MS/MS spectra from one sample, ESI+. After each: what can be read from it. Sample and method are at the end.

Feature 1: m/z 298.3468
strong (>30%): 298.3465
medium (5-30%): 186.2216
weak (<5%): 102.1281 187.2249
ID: Ion formula C20H44N+; adduct and structure open. Likely class: Organonitrogen compounds. Confidence 0.97. RT = 6.2 min.
Peak formulas, by exact mass: 298.3465 C20H44N+ precursor; 186.2216 C12H28N+; 102.1281 C6H16N+

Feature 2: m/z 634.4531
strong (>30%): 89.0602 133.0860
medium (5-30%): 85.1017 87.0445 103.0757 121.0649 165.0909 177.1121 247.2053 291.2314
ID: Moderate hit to Nonoxynol-9, CCCCCCCCCc1ccc(OCCOCCOCCOCCOCCOCCOCCOCCOCCO)cc1; C33H60O10 as [M+NH4]+. The formula is firmer than the structure. RT = 6.8 min.
Peak formulas, by exact mass: 291.2314 C19H31O2+; 247.2053 C17H27O+; 177.1121 C8H17O4+; 165.0909 C10H13O2+; 121.0649 C8H9O+; 89.0602 C4H9O2+; 87.0445 C4H7O2+; 85.1017 C6H13+

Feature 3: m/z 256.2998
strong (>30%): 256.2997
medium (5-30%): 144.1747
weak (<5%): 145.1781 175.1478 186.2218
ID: Ion formula C17H38N+; adduct and structure open. Likely class: Organonitrogen compounds. Confidence 1.00. RT = 7.5 min.
Peak formulas, by exact mass: 256.2997 C17H38N+ precursor; 186.2218 C12H28N+; 144.1747 C9H22N+

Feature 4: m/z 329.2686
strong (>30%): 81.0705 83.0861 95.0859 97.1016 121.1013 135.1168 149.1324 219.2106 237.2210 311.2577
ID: Likely formula C19H36O4 ([M+H]+, ion C19H37O4+). Likely class: Glycerolipids. Confidence 0.99. RT = 7.0 min.
Peak formulas, by exact mass: 311.2577 C19H35O3+; 237.2210 C16H29O+; 219.2106 C16H27+; 149.1324 C11H17+; 135.1168 C10H15+; 121.1013 C9H13+; 97.1016 C7H13+; 95.0859 C7H11+; 83.0861 C6H11+; 81.0705 C6H9+

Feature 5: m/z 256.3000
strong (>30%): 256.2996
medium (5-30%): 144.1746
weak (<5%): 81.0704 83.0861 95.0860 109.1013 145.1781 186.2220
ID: Ion formula C17H38N+; adduct and structure open. Likely class: Organonitrogen compounds. Confidence 1.00. RT = 6.4 min.
Peak formulas, by exact mass: 256.2996 C17H38N+ precursor; 186.2220 C12H28N+; 144.1746 C9H22N+; 83.0861 C6H11+

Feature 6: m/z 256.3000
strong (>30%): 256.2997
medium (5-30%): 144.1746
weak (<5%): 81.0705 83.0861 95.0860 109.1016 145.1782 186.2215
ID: Ion formula C17H38N+; adduct and structure open. Confidence 1.00. RT = 6.7 min.
Peak formulas, by exact mass: 256.2997 C17H38N+ precursor; 186.2215 C12H28N+; 144.1746 C9H22N+; 83.0861 C6H11+

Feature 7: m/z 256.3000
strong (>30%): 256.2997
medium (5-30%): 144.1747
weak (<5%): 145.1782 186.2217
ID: Ion formula C17H38N+; adduct and structure open. Likely class: Organonitrogen compounds. Confidence 1.00. RT = 7.4 min.
Peak formulas, by exact mass: 256.2997 C17H38N+ precursor; 186.2217 C12H28N+; 144.1747 C9H22N+

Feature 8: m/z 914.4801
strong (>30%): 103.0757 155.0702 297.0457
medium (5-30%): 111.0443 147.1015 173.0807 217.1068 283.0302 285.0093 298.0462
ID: No confident match or formula. RT = 7.2 min

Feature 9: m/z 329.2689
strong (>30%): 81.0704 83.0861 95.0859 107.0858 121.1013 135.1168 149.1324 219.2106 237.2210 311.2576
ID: Likely formula C19H36O4 ([M+H]+, ion C19H37O4+). Likely class: Glycerolipids. Confidence 0.99. RT = 7.1 min.
Peak formulas, by exact mass: 311.2576 C19H35O3+; 237.2210 C16H29O+; 219.2106 C16H27+; 149.1324 C11H17+; 135.1168 C10H15+; 121.1013 C9H13+; 107.0858 C8H11+; 95.0859 C7H11+; 83.0861 C6H11+; 81.0704 C6H9+

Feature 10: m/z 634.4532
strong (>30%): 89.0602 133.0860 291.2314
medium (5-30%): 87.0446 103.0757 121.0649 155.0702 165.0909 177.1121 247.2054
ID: Tentative: Nonoxynol-9 (C33H60O10, [M+NH4]+), CCCCCCCCCc1ccc(OCCOCCOCCOCCOCCOCCOCCOCCOCCO)cc1, or a close isomer. RT = 6.6 min.
Peak formulas, by exact mass: 291.2314 C19H31O2+; 247.2054 C17H27O+; 177.1121 C8H17O4+; 165.0909 C10H13O2+; 121.0649 C8H9O+; 89.0602 C4H9O2+; 87.0446 C4H7O2+

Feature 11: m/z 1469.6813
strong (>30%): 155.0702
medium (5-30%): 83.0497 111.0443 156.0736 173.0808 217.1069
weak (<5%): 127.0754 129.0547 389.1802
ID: No annotation. RT = 6.5 min

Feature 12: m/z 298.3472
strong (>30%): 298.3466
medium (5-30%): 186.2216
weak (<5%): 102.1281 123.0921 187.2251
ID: Ion formula C20H44N+; adduct and structure open. Likely class: Organonitrogen compounds. Confidence 0.97. RT = 6.5 min.
Peak formulas, by exact mass: 298.3466 C20H44N+ precursor; 186.2216 C12H28N+; 102.1281 C6H16N+

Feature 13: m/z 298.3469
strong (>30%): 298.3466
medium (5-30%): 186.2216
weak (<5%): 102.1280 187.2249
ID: Ion formula C20H44N+; adduct and structure open. Likely class: Organonitrogen compounds. Confidence 0.97. RT = 6.2 min.
Peak formulas, by exact mass: 298.3466 C20H44N+ precursor; 186.2216 C12H28N+; 102.1280 C6H16N+

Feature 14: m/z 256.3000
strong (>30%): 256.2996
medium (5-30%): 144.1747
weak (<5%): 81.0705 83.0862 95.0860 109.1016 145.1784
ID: Ion formula C17H38N+; adduct and structure open. Likely class: Organonitrogen compounds. Confidence 1.00. RT = 6.5 min.
Peak formulas, by exact mass: 256.2996 C17H38N+ precursor; 144.1747 C9H22N+; 83.0862 C6H11+

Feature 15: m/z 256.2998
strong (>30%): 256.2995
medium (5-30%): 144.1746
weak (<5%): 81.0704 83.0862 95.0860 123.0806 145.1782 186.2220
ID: Ion formula C17H38N+; adduct and structure open. Likely class: Organonitrogen compounds. Confidence 1.00. RT = 7.0 min.
Peak formulas, by exact mass: 256.2995 C17H38N+ precursor; 186.2220 C12H28N+; 144.1746 C9H22N+; 83.0862 C6H11+

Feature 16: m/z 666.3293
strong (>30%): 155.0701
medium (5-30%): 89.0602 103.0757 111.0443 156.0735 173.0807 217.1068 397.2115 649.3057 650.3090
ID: Likely formula C30H48O15 ([M+NH4]+, ion C30H52NO15+). Likely class: Carboxylic acids and derivatives. Confidence 0.93. RT = 6.1 min.
Peak formulas, by exact mass: 649.3057 C30H49O15+; 397.2115 C20H31NO7+•; 217.1068 C10H17O5+; 111.0443 C6H7O2+; 103.0757 C5H11O2+; 89.0602 C4H9O2+
Chance of each structure for C30H48O15 [M+NH4]+: O=C1CCCCC(=O)OCCOCCOC(=O)CCCCC(=O)OCCOCCOC(=O)CCCCC(=O)OCCOCCO1 (in silico) 0.21; not listed 0.79

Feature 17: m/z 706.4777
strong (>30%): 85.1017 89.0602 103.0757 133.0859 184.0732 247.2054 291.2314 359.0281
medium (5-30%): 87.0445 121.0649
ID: [M+H]+ of PC O-32:7, C40H68NO7P (rule-based lipid annotation). RT = 7.2 min.
Peak formulas, by exact mass: 291.2314 C19H31O2+; 247.2054 C17H27O+; 184.0732 C5H15NO4P+; 121.0649 C8H9O+; 103.0757 C5H11O2+; 87.0445 C4H7O2+; 85.1017 C6H13+

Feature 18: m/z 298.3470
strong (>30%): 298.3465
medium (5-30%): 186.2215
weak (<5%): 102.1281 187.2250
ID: Ion formula C20H44N+; adduct and structure open. Likely class: Organonitrogen compounds. Confidence 0.97. RT = 6.1 min.
Peak formulas, by exact mass: 298.3465 C20H44N+ precursor; 186.2215 C12H28N+; 102.1281 C6H16N+

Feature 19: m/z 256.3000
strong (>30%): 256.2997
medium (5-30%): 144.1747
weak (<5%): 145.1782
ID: Ion formula C17H38N+; adduct and structure open. Likely class: Organonitrogen compounds. Confidence 1.00. RT = 7.3 min.
Peak formulas, by exact mass: 256.2997 C17H38N+ precursor; 144.1747 C9H22N+

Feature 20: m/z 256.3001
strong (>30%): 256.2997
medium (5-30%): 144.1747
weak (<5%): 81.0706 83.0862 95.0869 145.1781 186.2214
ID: Ion formula C17H38N+; adduct and structure open. Likely class: Organonitrogen compounds. Confidence 1.00. RT = 6.3 min.
Peak formulas, by exact mass: 256.2997 C17H38N+ precursor; 186.2214 C12H28N+; 144.1747 C9H22N+; 83.0862 C6H11+

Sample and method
Species: Homo sapiens
Mass spectrometer: Q Exactive
Preparation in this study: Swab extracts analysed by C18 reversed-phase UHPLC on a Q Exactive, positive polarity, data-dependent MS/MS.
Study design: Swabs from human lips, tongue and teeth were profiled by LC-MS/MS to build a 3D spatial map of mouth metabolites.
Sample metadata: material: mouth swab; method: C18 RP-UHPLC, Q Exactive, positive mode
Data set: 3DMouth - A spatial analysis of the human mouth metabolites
Tags: Human, Swab, Mouth, Teeth
Accession: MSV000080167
